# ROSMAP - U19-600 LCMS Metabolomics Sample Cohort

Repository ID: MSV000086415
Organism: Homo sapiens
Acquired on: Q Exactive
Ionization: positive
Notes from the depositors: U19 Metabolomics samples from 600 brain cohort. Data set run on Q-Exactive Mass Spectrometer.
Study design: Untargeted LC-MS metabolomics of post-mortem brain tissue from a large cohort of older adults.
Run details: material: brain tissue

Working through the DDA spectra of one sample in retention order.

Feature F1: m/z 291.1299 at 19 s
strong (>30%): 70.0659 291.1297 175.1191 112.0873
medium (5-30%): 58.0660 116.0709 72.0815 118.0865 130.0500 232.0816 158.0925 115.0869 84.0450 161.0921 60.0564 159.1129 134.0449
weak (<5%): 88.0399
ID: C10H19N4O6+; most likely C10H18N4O6 as [M+H]+. No structure assigned. Likely class: Carboxylic acids and derivatives. (p = 0.96).
Fragment ions: m/z 58.0660 C3H8N+; m/z 70.0659 C4H8N+; m/z 72.0815 C4H10N+; m/z 84.0450 C4H6NO+; m/z 88.0399 C3H6NO2+; m/z 112.0873 C5H10N3+ (loss of C5H9NO6); m/z 115.0869 C5H11N2O+ (loss of C5H8N2O5); m/z 116.0709 C5H10NO2+ (loss of C5H9N3O4); m/z 118.0865 C5H12NO2+ (loss of C5H7N3O4); m/z 130.0500 C5H8NO3+ (loss of C5H11N3O3); m/z 134.0449 C4H8NO4+ (loss of C6H11N3O2); m/z 158.0925 C6H12N3O2+ (loss of C4H7NO4); m/z 159.1129 C7H15N2O2+ (loss of C3H4N2O4); m/z 161.0921 C6H13N2O3+ (loss of C4H6N2O3); m/z 175.1191 C6H15N4O2+ (loss of C4H4O4); m/z 232.0816 C9H14NO6+ (loss of CH5N3); m/z 291.1297 C10H19N4O6+ precursor
Possible structures for C10H18N4O6 [M+H]+ (probability): Argininosuccinic acid, N=C(NCCCC(N)C(=O)O)NC(CC(=O)O)C(=O)O 0.28; N=C(N)NCCCC(NC(=O)CC(O)C(=O)O)C(=O)O 0.05; N2-(3-Carboxy-2-hydroxy-1-oxopropyl)arginine, N=C(N)NCCCC(NC(=O)C(O)CC(=O)O)C(=O)O 0.04; something else 0.63

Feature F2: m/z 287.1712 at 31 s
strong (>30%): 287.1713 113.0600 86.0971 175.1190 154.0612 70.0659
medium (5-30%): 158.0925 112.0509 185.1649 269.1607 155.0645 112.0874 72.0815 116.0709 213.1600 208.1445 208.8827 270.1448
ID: C12H23N4O4+; most likely C12H22N4O4 as [M+H]+. No structure assigned. Likely class: Carboxylic acids and derivatives. (p = 0.94).
Fragment ions: m/z 70.0659 C4H8N+; m/z 72.0815 C4H10N+; m/z 86.0971 C5H12N+; m/z 112.0509 C4H6N3O+ (loss of C8H17NO3); m/z 112.0874 C5H10N3+ (loss of C7H13NO4); m/z 113.0600 C6H9O2+ (loss of C6H14N4O2); m/z 116.0709 C5H10NO2+ (loss of C7H13N3O2); m/z 154.0612 C6H8N3O2+ (loss of C6H15NO2); m/z 158.0925 C6H12N3O2+ (loss of C6H11NO2); m/z 175.1190 C6H15N4O2+ (loss of C6H8O2); m/z 185.1649 C10H21N2O+ (loss of C2H2N2O3); m/z 208.1445 C11H18N3O+ (loss of CH5NO3); m/z 213.1600 C11H21N2O2+ (loss of CH2N2O2); m/z 269.1607 C12H21N4O3+ (loss of H2O); m/z 270.1448 C12H20N3O4+ (loss of NH3); m/z 287.1713 C12H23N4O4+ precursor
Possible structures for C12H22N4O4 [M+H]+ (probability): CC(=O)CCCC(=O)NC(CCCNC(=N)N)C(=O)O (in silico) 0.12; CCC(=O)CCC(=O)NC(CCCNC(=N)N)C(=O)O (in silico) 0.03; something else 0.85

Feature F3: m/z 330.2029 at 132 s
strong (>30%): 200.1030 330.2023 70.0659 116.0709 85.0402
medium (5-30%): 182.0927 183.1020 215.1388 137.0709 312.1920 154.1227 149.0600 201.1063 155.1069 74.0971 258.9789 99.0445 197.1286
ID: The ion is C15H28N3O5+. (p = 0.98).
Fragment ions: m/z 70.0659 C4H8N+; m/z 74.0971 C4H12N+; m/z 85.0402 C3H5N2O+; m/z 99.0445 C5H7O2+; m/z 116.0709 C5H10NO2+; m/z 137.0709 C7H9N2O+ (loss of C8H19NO4); m/z 149.0600 C9H9O2+ (loss of C6H19N3O3); m/z 154.1227 C9H16NO+ (loss of C6H12N2O4); m/z 155.1069 C9H15O2+ (loss of C6H13N3O3); m/z 182.0927 C8H12N3O2+ (loss of C7H16O3); m/z 183.1020 C10H15O3+ (loss of C5H13N3O2); m/z 197.1286 C10H17N2O2+ (loss of C5H11NO3); m/z 200.1030 C8H14N3O3+ (loss of C7H14O2); m/z 215.1388 C10H19N2O3+ (loss of C5H9NO2); m/z 312.1920 C15H26N3O4+ (loss of H2O); m/z 330.2023 C15H28N3O5+ precursor

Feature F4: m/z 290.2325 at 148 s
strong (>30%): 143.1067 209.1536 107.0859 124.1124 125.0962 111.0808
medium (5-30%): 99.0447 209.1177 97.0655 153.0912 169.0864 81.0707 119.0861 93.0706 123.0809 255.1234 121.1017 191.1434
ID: The ion is C15H32NO4+. (p = 0.93).
Fragment ions: m/z 81.0707 C6H9+; m/z 93.0706 C7H9+ (loss of C8H23NO4); m/z 97.0655 C6H9O+ (loss of C9H23NO3); m/z 99.0447 C5H7O2+ (loss of C10H25NO2); m/z 107.0859 C8H11+ (loss of C7H21NO4); m/z 111.0808 C7H11O+ (loss of C8H21NO3); m/z 119.0861 C9H11+ (loss of C6H21NO4); m/z 121.1017 C9H13+ (loss of C6H19NO4); m/z 123.0809 C8H11O+ (loss of C7H21NO3); m/z 125.0962 C8H13O+ (loss of C7H19NO3); m/z 143.1067 C8H15O2+ (loss of C7H17NO2); m/z 153.0912 C9H13O2+ (loss of C6H19NO2); m/z 191.1434 C13H19O+ (loss of C2H13NO3); m/z 209.1536 C13H21O2+ (loss of C2H11NO2)

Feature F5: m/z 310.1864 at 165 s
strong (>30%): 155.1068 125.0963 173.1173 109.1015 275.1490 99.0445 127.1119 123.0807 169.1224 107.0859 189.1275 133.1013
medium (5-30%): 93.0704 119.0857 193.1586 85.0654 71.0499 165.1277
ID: C13H28NO7+; most likely C13H24O7 as [M+NH4]+. No structure assigned. (p = 0.92).
Fragment ions: m/z 71.0499 C4H7O+; m/z 85.0654 C5H9O+; m/z 93.0704 C7H9+; m/z 99.0445 C5H7O2+; m/z 107.0859 C8H11+; m/z 109.1015 C8H13+; m/z 119.0857 C9H11+ (loss of C4H17NO7); m/z 123.0807 C8H11O+ (loss of C5H17NO6); m/z 125.0963 C8H13O+ (loss of C5H15NO6); m/z 127.1119 C8H15O+ (loss of C5H13NO6); m/z 133.1013 C10H13+ (loss of C3H15NO7); m/z 155.1068 C9H15O2+ (loss of C4H13NO5); m/z 165.1277 C11H17O+ (loss of C2H11NO6); m/z 169.1224 C10H17O2+ (loss of C3H11NO5); m/z 173.1173 C9H17O3+ (loss of C4H11NO4); m/z 275.1490 C13H23O6+ (loss of H2O + NH3)

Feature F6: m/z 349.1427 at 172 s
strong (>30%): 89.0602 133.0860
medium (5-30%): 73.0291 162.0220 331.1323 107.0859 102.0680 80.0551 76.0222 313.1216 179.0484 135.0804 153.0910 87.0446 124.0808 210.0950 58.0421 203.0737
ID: C14H25N2O6S+; most likely C14H24N2O6S as [M+H]+. No structure assigned. (p = 0.95).
Fragment ions: m/z 73.0291 C3H5O2+; m/z 76.0222 C2H6NS+; m/z 87.0446 C4H7O2+; m/z 89.0602 C4H9O2+; m/z 107.0859 C8H11+; m/z 133.0860 C6H13O3+; m/z 135.0804 C9H11O+; m/z 153.0910 C9H13O2+ (loss of C5H12N2O4S); m/z 162.0220 C5H8NO3S+ (loss of C9H17NO3); m/z 179.0484 C5H11N2O3S+ (loss of C9H14O3); m/z 203.0737 C9H15O3S+ (loss of C5H10N2O3); m/z 210.0950 C11H16NOS+ (loss of C3H9NO5); m/z 313.1216 C14H21N2O4S+ (loss of 2 H2O); m/z 331.1323 C14H23N2O5S+ (loss of H2O)

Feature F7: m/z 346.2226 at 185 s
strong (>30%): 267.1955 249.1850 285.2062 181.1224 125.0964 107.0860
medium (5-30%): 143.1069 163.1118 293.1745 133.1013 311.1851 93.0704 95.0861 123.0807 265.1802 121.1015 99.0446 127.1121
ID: C17H32NO6+; most likely C17H28O6 as [M+NH4]+. No structure assigned. (p = 0.94).
Fragment ions: m/z 93.0704 C7H9+; m/z 95.0861 C7H11+; m/z 99.0446 C5H7O2+; m/z 107.0860 C8H11+; m/z 121.1015 C9H13+; m/z 123.0807 C8H11O+; m/z 125.0964 C8H13O+; m/z 127.1121 C8H15O+; m/z 133.1013 C10H13+; m/z 143.1069 C8H15O2+; m/z 163.1118 C11H15O+ (loss of C6H17NO5); m/z 181.1224 C11H17O2+ (loss of C6H15NO4); m/z 249.1850 C16H25O2+ (loss of CH7NO4); m/z 265.1802 C16H25O3+ (loss of CH7NO3); m/z 267.1955 C16H27O3+ (loss of CH5NO3); m/z 285.2062 C16H29O4+ (loss of CH3NO2)

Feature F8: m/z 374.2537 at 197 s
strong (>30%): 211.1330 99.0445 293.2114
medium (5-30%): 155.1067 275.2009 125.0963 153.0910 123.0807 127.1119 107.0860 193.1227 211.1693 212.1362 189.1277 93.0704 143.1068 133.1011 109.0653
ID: C19H36NO6+; most likely C19H32O6 as [M+NH4]+. No structure assigned. (p = 0.90).
Fragment ions: m/z 93.0704 C7H9+; m/z 99.0445 C5H7O2+; m/z 107.0860 C8H11+; m/z 109.0653 C7H9O+; m/z 123.0807 C8H11O+; m/z 125.0963 C8H13O+; m/z 127.1119 C8H15O+; m/z 133.1011 C10H13+; m/z 143.1068 C8H15O2+; m/z 153.0910 C9H13O2+; m/z 155.1067 C9H15O2+; m/z 189.1277 C13H17O+ (loss of C6H19NO5); m/z 193.1227 C12H17O2+ (loss of C7H19NO4); m/z 211.1330 C12H19O3+ (loss of C7H17NO3); m/z 211.1693 C13H23O2+ (loss of C6H13NO4); m/z 275.2009 C18H27O2+ (loss of CH9NO4); m/z 293.2114 C18H29O3+ (loss of CH7NO3)

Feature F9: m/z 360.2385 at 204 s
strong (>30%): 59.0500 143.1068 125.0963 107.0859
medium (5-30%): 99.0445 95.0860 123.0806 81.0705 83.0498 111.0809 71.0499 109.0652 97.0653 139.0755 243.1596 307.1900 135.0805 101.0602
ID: C18H34NO6+; most likely C18H30O6 as [M+NH4]+. No structure assigned. (p = 0.94).
Fragment ions: m/z 59.0500 C3H7O+; m/z 71.0499 C4H7O+; m/z 81.0705 C6H9+; m/z 83.0498 C5H7O+; m/z 95.0860 C7H11+; m/z 97.0653 C6H9O+; m/z 99.0445 C5H7O2+; m/z 101.0602 C5H9O2+; m/z 107.0859 C8H11+; m/z 109.0652 C7H9O+; m/z 111.0809 C7H11O+; m/z 123.0806 C8H11O+; m/z 125.0963 C8H13O+; m/z 135.0805 C9H11O+; m/z 139.0755 C8H11O2+; m/z 143.1068 C8H15O2+; m/z 243.1596 C13H23O4+ (loss of C5H11NO2)

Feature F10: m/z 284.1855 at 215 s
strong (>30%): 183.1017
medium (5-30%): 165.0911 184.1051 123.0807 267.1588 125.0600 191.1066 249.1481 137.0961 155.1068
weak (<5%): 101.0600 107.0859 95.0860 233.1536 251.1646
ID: The ion is C15H26NO4+. (p = 1.00).
Fragment ions: m/z 95.0860 C7H11+ (loss of C8H15NO4); m/z 101.0600 C5H9O2+ (loss of C10H17NO2); m/z 107.0859 C8H11+ (loss of C7H15NO4); m/z 123.0807 C8H11O+ (loss of C7H15NO3); m/z 125.0600 C7H9O2+ (loss of C8H17NO2); m/z 137.0961 C9H13O+ (loss of C6H13NO3); m/z 155.1068 C9H15O2+ (loss of C6H11NO2); m/z 165.0911 C10H13O2+ (loss of C5H13NO2); m/z 183.1017 C10H15O3+ (loss of C5H11NO); m/z 191.1066 C12H15O2+ (loss of C3H11NO2)

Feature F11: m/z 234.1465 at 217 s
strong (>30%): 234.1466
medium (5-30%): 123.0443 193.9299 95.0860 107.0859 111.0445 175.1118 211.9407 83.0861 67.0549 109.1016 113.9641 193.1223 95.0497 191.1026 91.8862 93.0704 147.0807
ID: The ion is C12H21NNaO2+. This ion alone may not settle the call. (p = 0.98).
Fragment ions: m/z 67.0549 C5H7+ (loss of C7H14NNaO2); m/z 83.0861 C6H11+ (loss of C6H10NNaO2); m/z 93.0704 C7H9+ (loss of C5H12NNaO2); m/z 95.0497 C6H7O+ (loss of C6H14NNaO); m/z 95.0860 C7H11+ (loss of C5H10NNaO2); m/z 107.0859 C8H11+ (loss of C4H10NNaO2); m/z 109.1016 C8H13+ (loss of C4H8NNaO2); m/z 111.0445 C6H7O2+ (loss of C6H14NNa); m/z 123.0443 C7H7O2+ (loss of C5H14NNa); m/z 147.0807 C10H11O+ (loss of C2H10NNaO); m/z 175.1118 C12H15O+ (loss of H6NNaO); m/z 193.1223 C12H17O2+ (loss of H4NNa); m/z 234.1466 C12H21NNaO2+ precursor

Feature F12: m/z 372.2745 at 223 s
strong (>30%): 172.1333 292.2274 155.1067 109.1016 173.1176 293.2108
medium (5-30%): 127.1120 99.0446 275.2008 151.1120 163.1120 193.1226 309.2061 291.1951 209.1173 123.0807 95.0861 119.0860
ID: The ion is C20H38NO5+. (p = 0.98).
Fragment ions: m/z 95.0861 C7H11+; m/z 99.0446 C5H7O2+; m/z 109.1016 C8H13+; m/z 119.0860 C9H11+; m/z 123.0807 C8H11O+; m/z 127.1120 C8H15O+; m/z 151.1120 C10H15O+; m/z 155.1067 C9H15O2+; m/z 163.1120 C11H15O+; m/z 172.1333 C9H18NO2+; m/z 173.1176 C9H17O3+ (loss of C11H21NO2); m/z 193.1226 C12H17O2+ (loss of C8H21NO3); m/z 275.2008 C18H27O2+ (loss of C2H11NO3); m/z 292.2274 C18H30NO2+ (loss of C2H8O3); m/z 309.2061 C18H29O4+ (loss of C2H9NO)

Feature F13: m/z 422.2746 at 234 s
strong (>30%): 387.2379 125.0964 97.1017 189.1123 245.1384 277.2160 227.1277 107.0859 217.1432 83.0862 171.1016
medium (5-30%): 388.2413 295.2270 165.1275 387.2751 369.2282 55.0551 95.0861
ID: C20H40NO8+; most likely C20H36O8 as [M+NH4]+. No structure assigned. (p = 0.97).
Fragment ions: m/z 55.0551 C4H7+; m/z 83.0862 C6H11+; m/z 95.0861 C7H11+; m/z 97.1017 C7H13+; m/z 107.0859 C8H11+; m/z 125.0964 C8H13O+; m/z 165.1275 C11H17O+; m/z 171.1016 C9H15O3+; m/z 189.1123 C9H17O4+; m/z 217.1432 C11H21O4+; m/z 227.1277 C12H19O4+ (loss of C8H21NO4); m/z 245.1384 C12H21O5+ (loss of C8H19NO3); m/z 295.2270 C18H31O3+ (loss of C2H9NO5); m/z 369.2282 C20H33O6+ (loss of 2 H2O + NH3); m/z 387.2379 C20H35O7+ (loss of H2O + NH3)

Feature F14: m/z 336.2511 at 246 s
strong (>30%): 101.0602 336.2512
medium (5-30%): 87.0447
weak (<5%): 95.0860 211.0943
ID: The ion is C18H35NNaO3+. This ion alone may not settle the call. (p = 0.97).
Fragment ions: m/z 87.0447 C4H7O2+; m/z 95.0860 C7H11+; m/z 101.0602 C5H9O2+; m/z 336.2512 C18H35NNaO3+ precursor

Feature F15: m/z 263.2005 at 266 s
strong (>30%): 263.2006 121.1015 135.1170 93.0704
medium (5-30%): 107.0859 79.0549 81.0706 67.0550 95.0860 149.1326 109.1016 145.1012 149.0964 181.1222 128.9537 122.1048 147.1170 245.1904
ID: The ion is C17H27O2+. (p = 1.00).
Fragment ions: m/z 67.0550 C5H7+ (loss of C12H20O2); m/z 79.0549 C6H7+ (loss of C11H20O2); m/z 81.0706 C6H9+ (loss of C11H18O2); m/z 93.0704 C7H9+ (loss of C10H18O2); m/z 95.0860 C7H11+ (loss of C10H16O2); m/z 107.0859 C8H11+ (loss of C9H16O2); m/z 109.1016 C8H13+ (loss of C9H14O2); m/z 121.1015 C9H13+ (loss of C8H14O2); m/z 135.1170 C10H15+ (loss of C7H12O2); m/z 145.1012 C11H13+ (loss of C6H14O2); m/z 147.1170 C11H15+ (loss of C6H12O2); m/z 149.0964 C10H13O+ (loss of C7H14O); m/z 149.1326 C11H17+ (loss of C6H10O2); m/z 181.1222 C11H17O2+ (loss of C6H10); m/z 245.1904 C17H25O+ (loss of H2O); m/z 263.2006 C17H27O2+ precursor

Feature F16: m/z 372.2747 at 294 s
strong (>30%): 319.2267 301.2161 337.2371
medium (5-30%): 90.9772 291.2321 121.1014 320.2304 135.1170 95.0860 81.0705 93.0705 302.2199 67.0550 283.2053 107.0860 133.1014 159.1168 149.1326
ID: C20H38NO5+; most likely C20H34O5 as [M+NH4]+. No structure assigned. (p = 0.99).
Fragment ions: m/z 67.0550 C5H7+; m/z 81.0705 C6H9+; m/z 93.0705 C7H9+; m/z 95.0860 C7H11+; m/z 107.0860 C8H11+; m/z 121.1014 C9H13+; m/z 133.1014 C10H13+; m/z 135.1170 C10H15+; m/z 149.1326 C11H17+; m/z 159.1168 C12H15+; m/z 291.2321 C19H31O2+ (loss of CH7NO3); m/z 301.2161 C20H29O2+ (loss of H9NO3); m/z 319.2267 C20H31O3+ (loss of 2 H2O + NH3)

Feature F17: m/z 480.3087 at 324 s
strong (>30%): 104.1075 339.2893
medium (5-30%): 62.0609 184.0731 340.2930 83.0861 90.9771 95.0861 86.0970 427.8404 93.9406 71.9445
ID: The ion is C23H47NO7P+. (p = 1.00).
Fragment ions: m/z 62.0609 C2H8NO+; m/z 83.0861 C6H11+; m/z 86.0970 C5H12N+; m/z 95.0861 C7H11+; m/z 104.1075 C5H14NO+; m/z 184.0731 C5H15NO4P+

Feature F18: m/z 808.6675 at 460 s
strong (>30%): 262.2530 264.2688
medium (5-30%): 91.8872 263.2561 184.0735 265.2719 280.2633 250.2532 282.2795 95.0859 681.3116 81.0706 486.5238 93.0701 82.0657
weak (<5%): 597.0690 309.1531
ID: Lipid: HexCer 42:3;O2 (C48H89NO8, [M+H]+).
Fragment ions: m/z 81.0706 C6H9+; m/z 82.0657 C5H8N+; m/z 93.0701 C7H9+; m/z 95.0859 C7H11+; m/z 250.2532 C17H32N+; m/z 262.2530 C18H32N+; m/z 264.2688 C18H34N+; m/z 282.2795 C18H36NO+
